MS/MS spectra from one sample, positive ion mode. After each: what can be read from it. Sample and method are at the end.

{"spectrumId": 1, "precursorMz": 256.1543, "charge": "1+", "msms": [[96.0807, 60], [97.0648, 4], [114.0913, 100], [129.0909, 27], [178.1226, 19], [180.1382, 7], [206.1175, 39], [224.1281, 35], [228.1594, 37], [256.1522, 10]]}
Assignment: Ion formula C13H22NO4+; adduct and structure open. RT 4.2 min.
Fragment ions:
  96.0807 C6H10N+
  97.0648 C6H9O+
  114.0913 C6H12NO+
  129.0909 C7H13O2+
  178.1226 C11H16NO+ (loss of C2H6O3)
  180.1382 C11H18NO+ (loss of C2H4O3)
  206.1175 C12H16NO2+ (loss of CH6O2)
  224.1281 C12H18NO3+ (loss of CH4O)
  228.1594 C12H22NO3+ (loss of CO)
  256.1522 C13H22NO4+ (precursor)

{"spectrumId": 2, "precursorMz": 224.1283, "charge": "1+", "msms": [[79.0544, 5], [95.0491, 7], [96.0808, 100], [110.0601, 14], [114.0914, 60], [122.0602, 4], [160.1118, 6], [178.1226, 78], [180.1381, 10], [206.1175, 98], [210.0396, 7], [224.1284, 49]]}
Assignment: Ion formula C12H18NO3+; adduct and structure open. RT 4.2 min.
Fragment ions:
  79.0544 C6H7+
  95.0491 C6H7O+
  96.0808 C6H10N+
  110.0601 C6H8NO+
  114.0914 C6H12NO+
  122.0602 C7H8NO+
  160.1118 C11H14N+ (loss of CH2O2 + H2O)
  178.1226 C11H16NO+ (loss of CH2O2)
  180.1381 C11H18NO+ (loss of CO2)
  206.1175 C12H16NO2+ (loss of H2O)
  224.1284 C12H18NO3+ (precursor)

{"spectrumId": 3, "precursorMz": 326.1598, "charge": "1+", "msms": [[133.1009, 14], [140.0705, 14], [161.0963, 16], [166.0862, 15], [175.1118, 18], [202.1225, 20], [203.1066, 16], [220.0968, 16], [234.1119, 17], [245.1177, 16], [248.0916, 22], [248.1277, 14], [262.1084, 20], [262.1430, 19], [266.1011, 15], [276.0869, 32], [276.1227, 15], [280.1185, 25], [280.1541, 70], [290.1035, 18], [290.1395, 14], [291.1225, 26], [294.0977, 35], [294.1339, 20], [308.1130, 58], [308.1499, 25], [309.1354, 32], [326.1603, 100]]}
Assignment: C16H24NO6+; most likely C16H23NO6 as [M+H]+. No structure assigned. RT 4.2 min.
Fragment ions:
  133.1009 C10H13+
  140.0705 C7H10NO2+
  161.0963 C11H13O+
  166.0862 C9H12NO2+
  175.1118 C12H15O+
  202.1225 C13H16NO+
  203.1066 C13H15O2+
  220.0968 C12H14NO3+
  234.1119 C13H16NO3+ (loss of C3H8O3)
  245.1177 C15H17O3+ (loss of CH7NO3)
  248.0916 C13H14NO4+ (loss of C3H10O2)
  248.1277 C14H18NO3+ (loss of C2H6O3)
  262.1084 C14H16NO4+ (loss of C2H8O2)
  262.1430 C15H20NO3+ (loss of CH2O2 + H2O)
  276.1227 C15H18NO4+ (loss of CH6O2)
  280.1185 C14H18NO5+ (loss of C2H6O)
  280.1541 C15H22NO4+ (loss of CH2O2)
  290.1395 C16H20NO4+ (loss of 2 H2O)
  291.1225 C16H19O5+ (loss of H2O + NH3)
  294.1339 C15H20NO5+ (loss of CH4O)
  308.1499 C16H22NO5+ (loss of H2O)
  326.1603 C16H24NO6+ (precursor)

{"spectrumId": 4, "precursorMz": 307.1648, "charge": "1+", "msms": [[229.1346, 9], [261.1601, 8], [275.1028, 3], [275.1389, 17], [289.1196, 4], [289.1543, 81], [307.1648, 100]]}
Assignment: C16H23N2O4+; most likely C16H22N2O4 as [M+H]+. No structure assigned. RT 4.2 min.
Fragment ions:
  229.1346 C14H17N2O+ (loss of C2H6O3)
  261.1601 C15H21N2O2+ (loss of CH2O2)
  275.1389 C15H19N2O3+ (loss of CH4O)
  289.1543 C16H21N2O3+ (loss of H2O)
  307.1648 C16H23N2O4+ (precursor)

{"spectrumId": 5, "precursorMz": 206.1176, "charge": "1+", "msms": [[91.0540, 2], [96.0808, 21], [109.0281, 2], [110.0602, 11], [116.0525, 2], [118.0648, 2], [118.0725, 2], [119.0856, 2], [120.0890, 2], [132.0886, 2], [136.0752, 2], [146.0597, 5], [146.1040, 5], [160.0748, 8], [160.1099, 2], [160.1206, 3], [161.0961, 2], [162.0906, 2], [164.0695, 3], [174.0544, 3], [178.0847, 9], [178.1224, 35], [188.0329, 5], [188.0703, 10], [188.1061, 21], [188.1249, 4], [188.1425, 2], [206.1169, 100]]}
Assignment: Ion formula C12H16NO2+; adduct and structure open. RT 4.2 min.
Fragment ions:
  91.0540 C7H7+
  96.0808 C6H10N+
  109.0281 C6H5O2+ (loss of C6H11N)
  110.0602 C6H8NO+ (loss of C6H8O)
  118.0648 C8H8N+ (loss of C4H8O2)
  119.0856 C9H11+ (loss of C3H5NO2)
  136.0752 C8H10NO+ (loss of C4H6O)
  146.0597 C9H8NO+ (loss of C3H8O)
  160.0748 C10H10NO+ (loss of C2H6O)
  161.0961 C11H13O+ (loss of CH3NO)
  162.0906 C10H12NO+ (loss of C2H4O)
  178.1224 C11H16NO+ (loss of CO)
  188.1061 C12H14NO+ (loss of H2O)
  206.1169 C12H16NO2+ (precursor)

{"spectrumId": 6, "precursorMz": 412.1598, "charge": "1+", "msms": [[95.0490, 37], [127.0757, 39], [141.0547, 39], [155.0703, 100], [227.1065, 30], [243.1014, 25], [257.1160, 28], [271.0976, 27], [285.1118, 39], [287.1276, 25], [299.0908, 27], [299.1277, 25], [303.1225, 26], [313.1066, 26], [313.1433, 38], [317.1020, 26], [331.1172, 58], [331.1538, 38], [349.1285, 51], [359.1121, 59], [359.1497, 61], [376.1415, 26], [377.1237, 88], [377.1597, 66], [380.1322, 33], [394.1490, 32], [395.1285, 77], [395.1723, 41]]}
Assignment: Ion formula C19H26NO9+; adduct and structure open. RT 4.2 min.
Fragment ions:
  95.0490 C6H7O+
  127.0757 C7H11O2+
  141.0547 C7H9O3+
  155.0703 C8H11O3+
  227.1065 C15H15O2+
  243.1014 C15H15O3+
  271.0976 C16H15O4+
  285.1118 C17H17O4+
  287.1276 C17H19O4+
  299.0908 C17H15O5+
  299.1277 C18H19O4+
  303.1225 C17H19O5+
  313.1066 C18H17O5+ (loss of CH9NO4)
  317.1020 C17H17O6+ (loss of C2H9NO3)
  331.1172 C18H19O6+ (loss of CH7NO3)
  349.1285 C18H21O7+ (loss of CH5NO2)
  359.1121 C19H19O7+ (loss of 2 H2O + NH3)
  377.1237 C19H21O8+ (loss of H2O + NH3)
  394.1490 C19H24NO8+ (loss of H2O)

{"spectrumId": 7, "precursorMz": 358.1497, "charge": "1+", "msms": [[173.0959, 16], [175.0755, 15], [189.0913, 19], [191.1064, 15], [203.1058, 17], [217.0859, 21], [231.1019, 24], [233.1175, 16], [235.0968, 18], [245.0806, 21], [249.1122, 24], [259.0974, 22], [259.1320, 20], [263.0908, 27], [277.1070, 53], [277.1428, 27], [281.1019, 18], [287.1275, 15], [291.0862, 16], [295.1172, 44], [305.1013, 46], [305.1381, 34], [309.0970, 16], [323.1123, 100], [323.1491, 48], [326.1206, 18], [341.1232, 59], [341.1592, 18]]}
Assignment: C16H24NO8+; most likely C16H20O8 as [M+NH4]+. No structure assigned. RT 4.2 min.
Fragment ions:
  173.0959 C12H13O+
  175.0755 C11H11O2+
  189.0913 C12H13O2+
  191.1064 C12H15O2+
  203.1058 C13H15O2+
  217.0859 C13H13O3+
  231.1019 C14H15O3+
  233.1175 C14H17O3+
  235.0968 C13H15O4+
  245.0806 C14H13O4+
  249.1122 C14H17O4+
  259.0974 C15H15O4+ (loss of CH9NO4)
  263.0908 C14H15O5+ (loss of C2H9NO3)
  277.1070 C15H17O5+ (loss of CH7NO3)
  281.1019 C14H17O6+ (loss of C2H7NO2)
  291.0862 C15H15O6+ (loss of CH9NO2)
  295.1172 C15H19O6+ (loss of CH5NO2)
  305.1013 C16H17O6+ (loss of 2 H2O + NH3)
  309.0970 C15H17O7+ (loss of CH7NO)
  323.1123 C16H19O7+ (loss of H2O + NH3)
  341.1232 C16H21O8+ (loss of NH3)

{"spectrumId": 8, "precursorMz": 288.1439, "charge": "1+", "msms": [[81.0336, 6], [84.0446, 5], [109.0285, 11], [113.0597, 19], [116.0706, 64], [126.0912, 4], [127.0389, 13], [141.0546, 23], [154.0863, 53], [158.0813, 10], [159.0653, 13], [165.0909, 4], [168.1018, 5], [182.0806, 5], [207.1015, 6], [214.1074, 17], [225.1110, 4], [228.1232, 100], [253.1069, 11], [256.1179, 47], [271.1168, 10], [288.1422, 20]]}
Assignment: Ion formula C13H22NO6+; adduct and structure open. RT 4.2 min.
Fragment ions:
  81.0336 C5H5O+
  84.0446 C4H6NO+
  109.0285 C6H5O2+
  113.0597 C6H9O2+
  116.0706 C5H10NO2+
  126.0912 C7H12NO+
  127.0389 C6H7O3+
  141.0546 C7H9O3+
  154.0863 C8H12NO2+
  158.0813 C7H12NO3+
  159.0653 C7H11O4+
  165.0909 C10H13O2+
  168.1018 C9H14NO2+
  182.0806 C9H12NO3+
  207.1015 C12H15O3+ (loss of CH7NO3)
  214.1074 C10H16NO4+ (loss of C3H6O2)
  228.1232 C11H18NO4+ (loss of C2H4O2)
  253.1069 C13H17O5+ (loss of H2O + NH3)
  256.1179 C12H18NO5+ (loss of CH4O)
  271.1168 C13H19O6+ (loss of NH3)
  288.1422 C13H22NO6+ (precursor)

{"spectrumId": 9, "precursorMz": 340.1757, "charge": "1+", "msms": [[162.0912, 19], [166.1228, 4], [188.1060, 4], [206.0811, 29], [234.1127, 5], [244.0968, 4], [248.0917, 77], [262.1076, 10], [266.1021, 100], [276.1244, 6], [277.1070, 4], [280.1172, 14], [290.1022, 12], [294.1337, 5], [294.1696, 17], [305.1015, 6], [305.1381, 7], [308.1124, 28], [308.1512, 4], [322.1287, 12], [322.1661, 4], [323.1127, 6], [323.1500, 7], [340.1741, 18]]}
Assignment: Ion formula C17H26NO6+; adduct and structure open. RT 4.3 min.
Fragment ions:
  162.0912 C10H12NO+
  166.1228 C10H16NO+
  206.0811 C11H12NO3+
  234.1127 C13H16NO3+
  244.0968 C14H14NO3+ (loss of C3H12O3)
  262.1076 C14H16NO4+ (loss of C3H10O2)
  266.1021 C13H16NO5+ (loss of C4H10O)
  277.1070 C15H17O5+ (loss of C2H9NO)
  280.1172 C14H18NO5+ (loss of C3H8O)
  294.1337 C15H20NO5+ (loss of C2H6O)
  294.1696 C16H24NO4+ (loss of CH2O2)
  305.1381 C17H21O5+ (loss of H2O + NH3)
  322.1661 C17H24NO5+ (loss of H2O)
  323.1500 C17H23O6+ (loss of NH3)
  340.1741 C17H26NO6+ (precursor)

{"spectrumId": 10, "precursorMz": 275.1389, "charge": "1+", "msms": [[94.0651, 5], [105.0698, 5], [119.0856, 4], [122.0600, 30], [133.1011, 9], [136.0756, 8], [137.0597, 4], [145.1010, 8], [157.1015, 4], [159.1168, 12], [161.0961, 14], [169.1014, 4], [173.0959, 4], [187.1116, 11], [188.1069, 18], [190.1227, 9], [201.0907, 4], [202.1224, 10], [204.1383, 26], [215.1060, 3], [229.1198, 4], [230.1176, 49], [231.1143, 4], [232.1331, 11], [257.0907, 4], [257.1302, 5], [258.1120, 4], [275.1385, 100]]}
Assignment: Ion formula C15H19N2O3+; adduct and structure open. RT 4.3 min.
Fragment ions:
  94.0651 C6H8N+
  105.0698 C8H9+
  119.0856 C9H11+
  122.0600 C7H8NO+
  133.1011 C10H13+
  136.0756 C8H10NO+
  137.0597 C8H9O2+
  145.1010 C11H13+
  157.1015 C12H13+
  159.1168 C12H15+
  161.0961 C11H13O+
  169.1014 C13H13+
  173.0959 C12H13O+
  187.1116 C13H15O+ (loss of C2H4N2O2)
  188.1069 C12H14NO+ (loss of C3H5NO2)
  190.1227 C12H16NO+ (loss of C3H3NO2)
  201.0907 C13H13O2+ (loss of C2H6N2O)
  202.1224 C13H16NO+ (loss of C2H3NO2)
  204.1383 C13H18NO+ (loss of C2HNO2)
  215.1060 C14H15O2+ (loss of CH4N2O)
  230.1176 C14H16NO2+ (loss of CH3NO)
  232.1331 C14H18NO2+ (loss of HNCO)
  258.1120 C15H16NO3+ (loss of NH3)
  275.1385 C15H19N2O3+ (precursor)

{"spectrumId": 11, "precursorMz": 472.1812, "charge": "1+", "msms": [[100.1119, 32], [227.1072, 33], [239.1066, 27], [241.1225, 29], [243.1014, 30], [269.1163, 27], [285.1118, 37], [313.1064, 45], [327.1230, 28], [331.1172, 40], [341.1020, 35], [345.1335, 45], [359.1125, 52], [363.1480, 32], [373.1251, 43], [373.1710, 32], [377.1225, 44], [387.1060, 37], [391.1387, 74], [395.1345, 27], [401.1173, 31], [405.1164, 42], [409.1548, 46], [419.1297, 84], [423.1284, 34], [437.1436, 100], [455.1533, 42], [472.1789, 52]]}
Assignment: Ion formula C21H30NO11+; adduct and structure open. RT 4.3 min.
Fragment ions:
  227.1072 C15H15O2+
  239.1066 C16H15O2+
  241.1225 C16H17O2+
  243.1014 C15H15O3+
  313.1064 C18H17O5+
  327.1230 C19H19O5+
  331.1172 C18H19O6+
  341.1020 C19H17O6+
  345.1335 C19H21O6+
  359.1125 C19H19O7+
  377.1225 C19H21O8+ (loss of C2H9NO3)
  387.1060 C20H19O8+ (loss of CH11NO3)
  391.1387 C20H23O8+ (loss of CH7NO3)
  395.1345 C19H23O9+ (loss of C2H7NO2)
  423.1284 C20H23O10+ (loss of CH7NO)
  437.1436 C21H25O10+ (loss of H2O + NH3)
  455.1533 C21H27O11+ (loss of NH3)
  472.1789 C21H30NO11+ (precursor)

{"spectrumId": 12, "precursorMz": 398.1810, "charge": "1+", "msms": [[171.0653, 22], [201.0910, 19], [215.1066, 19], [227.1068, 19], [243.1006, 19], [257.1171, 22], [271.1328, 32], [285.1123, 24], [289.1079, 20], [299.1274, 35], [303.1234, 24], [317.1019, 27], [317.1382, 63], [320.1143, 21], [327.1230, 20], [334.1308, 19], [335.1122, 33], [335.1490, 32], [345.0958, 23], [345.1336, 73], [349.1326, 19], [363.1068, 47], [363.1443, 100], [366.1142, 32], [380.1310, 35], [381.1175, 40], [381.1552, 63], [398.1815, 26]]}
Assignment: C19H28NO8+; most likely C19H24O8 as [M+NH4]+. No structure assigned. RT 4.3 min.
Fragment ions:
  171.0653 C8H11O4+
  201.0910 C13H13O2+
  215.1066 C14H15O2+
  257.1171 C16H17O3+
  271.1328 C17H19O3+
  285.1123 C17H17O4+
  289.1079 C16H17O5+
  299.1274 C18H19O4+ (loss of CH9NO4)
  303.1234 C17H19O5+ (loss of C2H9NO3)
  317.1019 C17H17O6+ (loss of C2H11NO2)
  317.1382 C18H21O5+ (loss of CH7NO3)
  327.1230 C19H19O5+ (loss of H9NO3)
  335.1122 C17H19O7+ (loss of C2H9NO)
  335.1490 C18H23O6+ (loss of CH5NO2)
  345.1336 C19H21O6+ (loss of 2 H2O + NH3)
  363.1443 C19H23O7+ (loss of H2O + NH3)
  381.1552 C19H25O8+ (loss of NH3)
  398.1815 C19H28NO8+ (precursor)

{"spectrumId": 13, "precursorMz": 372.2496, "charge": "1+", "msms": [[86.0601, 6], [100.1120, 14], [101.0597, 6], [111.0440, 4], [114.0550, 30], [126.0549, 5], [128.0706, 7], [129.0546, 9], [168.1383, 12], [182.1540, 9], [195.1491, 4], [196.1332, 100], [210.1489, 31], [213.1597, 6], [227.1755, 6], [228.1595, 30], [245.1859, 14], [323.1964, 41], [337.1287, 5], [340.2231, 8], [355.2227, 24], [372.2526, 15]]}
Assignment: C18H34N3O5+; most likely C18H33N3O5 as [M+H]+. No structure assigned. RT 4.4 min.
Fragment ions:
  86.0601 C4H8NO+
  100.1120 C6H14N+
  101.0597 C5H9O2+
  111.0440 C6H7O2+
  114.0550 C5H8NO2+
  126.0549 C6H8NO2+
  128.0706 C6H10NO2+
  129.0546 C6H9O3+
  168.1383 C10H18NO+
  182.1540 C11H20NO+
  195.1491 C11H19N2O+
  196.1332 C11H18NO2+
  210.1489 C12H20NO2+
  213.1597 C11H21N2O2+
  227.1755 C12H23N2O2+
  228.1595 C12H22NO3+
  245.1859 C12H25N2O3+
  323.1964 C17H27N2O4+ (loss of CH7NO)
  340.2231 C17H30N3O4+ (loss of CH4O)
  355.2227 C18H31N2O5+ (loss of NH3)
  372.2526 C18H34N3O5+ (precursor)

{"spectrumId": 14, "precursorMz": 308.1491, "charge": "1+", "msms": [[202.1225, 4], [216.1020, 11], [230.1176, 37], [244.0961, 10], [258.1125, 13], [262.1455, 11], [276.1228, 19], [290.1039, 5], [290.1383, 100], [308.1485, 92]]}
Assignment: C16H22NO5+; most likely C16H21NO5 as [M+H]+. No structure assigned. RT 4.4 min.
Fragment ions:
  202.1225 C13H16NO+
  216.1020 C13H14NO2+ (loss of C3H8O3)
  230.1176 C14H16NO2+ (loss of C2H6O3)
  244.0961 C14H14NO3+ (loss of C2H8O2)
  258.1125 C15H16NO3+ (loss of CH6O2)
  276.1228 C15H18NO4+ (loss of CH4O)
  290.1383 C16H20NO4+ (loss of H2O)
  308.1485 C16H22NO5+ (precursor)

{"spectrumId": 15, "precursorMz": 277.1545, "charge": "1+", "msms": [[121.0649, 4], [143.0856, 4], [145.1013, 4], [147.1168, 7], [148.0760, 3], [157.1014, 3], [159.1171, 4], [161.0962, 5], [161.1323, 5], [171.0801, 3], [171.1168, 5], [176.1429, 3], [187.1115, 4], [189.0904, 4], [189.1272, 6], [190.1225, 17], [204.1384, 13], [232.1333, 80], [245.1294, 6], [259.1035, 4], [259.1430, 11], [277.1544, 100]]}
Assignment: C15H21N2O3+; most likely C15H20N2O3 as [M+H]+. No structure assigned. RT 4.4 min.
Fragment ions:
  121.0649 C8H9O+
  143.0856 C11H11+
  145.1013 C11H13+
  147.1168 C11H15+
  148.0760 C9H10NO+
  157.1014 C12H13+
  159.1171 C12H15+
  161.0962 C11H13O+
  161.1323 C12H17+
  171.0801 C12H11O+
  171.1168 C13H15+
  176.1429 C12H18N+
  187.1115 C13H15O+ (loss of C2H6N2O2)
  189.0904 C12H13O2+ (loss of C3H8N2O)
  189.1272 C13H17O+ (loss of C2H4N2O2)
  190.1225 C12H16NO+ (loss of C3H5NO2)
  204.1384 C13H18NO+ (loss of C2H3NO2)
  232.1333 C14H18NO2+ (loss of CH3NO)
  245.1294 C14H17N2O2+ (loss of CH4O)
  277.1544 C15H21N2O3+ (precursor)

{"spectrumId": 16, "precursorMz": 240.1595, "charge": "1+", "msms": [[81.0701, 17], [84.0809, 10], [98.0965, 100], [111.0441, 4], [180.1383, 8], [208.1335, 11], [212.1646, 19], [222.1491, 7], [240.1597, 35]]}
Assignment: Ion formula C13H22NO3+; adduct and structure open. RT 4.4 min.
Fragment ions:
  81.0701 C6H9+
  84.0809 C5H10N+
  98.0965 C6H12N+
  111.0441 C6H7O2+
  180.1383 C11H18NO+ (loss of C2H4O2)
  208.1335 C12H18NO2+ (loss of CH4O)
  212.1646 C12H22NO2+ (loss of CO)
  222.1491 C13H20NO2+ (loss of H2O)
  240.1597 C13H22NO3+ (precursor)

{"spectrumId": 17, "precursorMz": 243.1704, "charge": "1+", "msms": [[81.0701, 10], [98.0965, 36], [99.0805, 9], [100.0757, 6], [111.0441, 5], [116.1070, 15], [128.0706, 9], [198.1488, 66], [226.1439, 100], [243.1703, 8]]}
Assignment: Ion formula C12H23N2O3+; adduct and structure open. RT 4.4 min.
Fragment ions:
  81.0701 C6H9+
  98.0965 C6H12N+
  99.0805 C6H11O+
  100.0757 C5H10NO+
  111.0441 C6H7O2+
  116.1070 C6H14NO+
  128.0706 C6H10NO2+
  198.1488 C11H20NO2+ (loss of CH3NO)
  226.1439 C12H20NO3+ (loss of NH3)
  243.1703 C12H23N2O3+ (precursor)
Ranked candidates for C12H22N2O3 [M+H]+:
  NC(=O)CCCCC(=O)NCCCCCC=O (in silico) 0.11
  none of these 0.89

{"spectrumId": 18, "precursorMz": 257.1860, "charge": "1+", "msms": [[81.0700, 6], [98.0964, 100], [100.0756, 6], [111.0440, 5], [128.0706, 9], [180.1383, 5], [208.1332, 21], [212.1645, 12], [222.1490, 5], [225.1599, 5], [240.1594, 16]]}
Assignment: C13H25N2O3+; most likely C13H24N2O3 as [M+H]+. No structure assigned. RT 4.4 min.
Fragment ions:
  81.0700 C6H9+
  98.0964 C6H12N+
  100.0756 C5H10NO+
  111.0440 C6H7O2+
  128.0706 C6H10NO2+
  180.1383 C11H18NO+ (loss of C2H7NO2)
  208.1332 C12H18NO2+ (loss of CH7NO)
  212.1645 C12H22NO2+ (loss of CH3NO)
  222.1490 C13H20NO2+ (loss of H2O + NH3)
  225.1599 C12H21N2O2+ (loss of CH4O)
  240.1594 C13H22NO3+ (loss of NH3)

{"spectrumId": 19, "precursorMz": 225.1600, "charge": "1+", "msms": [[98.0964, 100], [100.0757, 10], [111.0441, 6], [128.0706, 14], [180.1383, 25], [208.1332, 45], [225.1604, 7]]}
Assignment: Ion formula C12H21N2O2+; adduct and structure open. RT 4.4 min.
Fragment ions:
  98.0964 C6H12N+
  100.0757 C5H10NO+
  111.0441 C6H7O2+
  128.0706 C6H10NO2+ (loss of C6H11N)
  180.1383 C11H18NO+ (loss of CH3NO)
  208.1332 C12H18NO2+ (loss of NH3)
  225.1604 C12H21N2O2+ (precursor)

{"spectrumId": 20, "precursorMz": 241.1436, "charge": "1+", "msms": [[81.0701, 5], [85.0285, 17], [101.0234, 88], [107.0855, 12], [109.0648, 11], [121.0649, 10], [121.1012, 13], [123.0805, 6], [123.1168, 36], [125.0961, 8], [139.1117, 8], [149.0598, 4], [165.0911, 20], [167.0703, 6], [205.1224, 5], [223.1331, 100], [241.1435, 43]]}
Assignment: C13H21O4+; most likely C13H20O4 as [M+H]+. No structure assigned. RT 4.4 min.
Fragment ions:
  81.0701 C6H9+
  85.0285 C4H5O2+
  101.0234 C4H5O3+
  107.0855 C8H11+
  109.0648 C7H9O+
  121.0649 C8H9O+
  121.1012 C9H13+
  123.0805 C8H11O+
  123.1168 C9H15+
  125.0961 C8H13O+
  139.1117 C9H15O+
  165.0911 C10H13O2+ (loss of C3H8O2)
  167.0703 C9H11O3+ (loss of C4H10O)
  205.1224 C13H17O2+ (loss of 2 H2O)
  223.1331 C13H19O3+ (loss of H2O)
  241.1435 C13H21O4+ (precursor)

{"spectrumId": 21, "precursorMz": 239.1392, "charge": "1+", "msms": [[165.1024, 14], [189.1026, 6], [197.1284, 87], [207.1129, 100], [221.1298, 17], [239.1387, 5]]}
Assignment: C12H19N2O3+; most likely C12H18N2O3 as [M+H]+. No structure assigned. RT 4.4 min.
Fragment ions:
  165.1024 C9H13N2O+ (loss of C3H6O2)
  189.1026 C11H13N2O+ (loss of CH6O2)
  197.1284 C10H17N2O2+ (loss of C2H2O)
  207.1129 C11H15N2O2+ (loss of CH4O)
  239.1387 C12H19N2O3+ (precursor)

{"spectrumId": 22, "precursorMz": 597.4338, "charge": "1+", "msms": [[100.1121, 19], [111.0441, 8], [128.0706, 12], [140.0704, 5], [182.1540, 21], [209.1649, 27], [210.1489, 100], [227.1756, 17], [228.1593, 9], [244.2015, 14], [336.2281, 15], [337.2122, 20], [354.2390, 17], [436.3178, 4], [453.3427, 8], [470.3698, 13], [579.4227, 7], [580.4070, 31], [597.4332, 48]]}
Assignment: C30H57N6O6+; most likely C30H56N6O6 as [M+H]+. No structure assigned. RT 4.5 min.
Fragment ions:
  100.1121 C6H14N+
  111.0441 C6H7O2+
  128.0706 C6H10NO2+
  140.0704 C7H10NO2+
  182.1540 C11H20NO+
  209.1649 C12H21N2O+
  210.1489 C12H20NO2+
  227.1756 C12H23N2O2+
  228.1593 C12H22NO3+
  244.2015 C12H26N3O2+
  336.2281 C18H30N3O3+
  337.2122 C18H29N2O4+
  354.2390 C18H32N3O4+
  436.3178 C24H42N3O4+
  453.3427 C24H45N4O4+
  470.3698 C24H48N5O4+
  579.4227 C30H55N6O5+ (loss of H2O)
  580.4070 C30H54N5O6+ (loss of NH3)
  597.4332 C30H57N6O6+ (precursor)
Ranked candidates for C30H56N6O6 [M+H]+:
  NC(=O)CCCCC(=O)NCCCCCCNC(=O)CCCCC(=O)NCCCCCCNC(=O)CCCCC(N)=O (in silico) 0.14
  none of these 0.86

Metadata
Source given for the study: environmental samples
Instrument: Q Exactive
Preparation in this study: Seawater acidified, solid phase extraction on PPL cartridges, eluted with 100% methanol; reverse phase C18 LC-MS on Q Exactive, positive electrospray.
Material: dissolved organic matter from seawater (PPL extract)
Extract: solid phase extraction (PPL), methanol
Method: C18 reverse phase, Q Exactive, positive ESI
Dataset: Lab ETNP 2017 and 2018
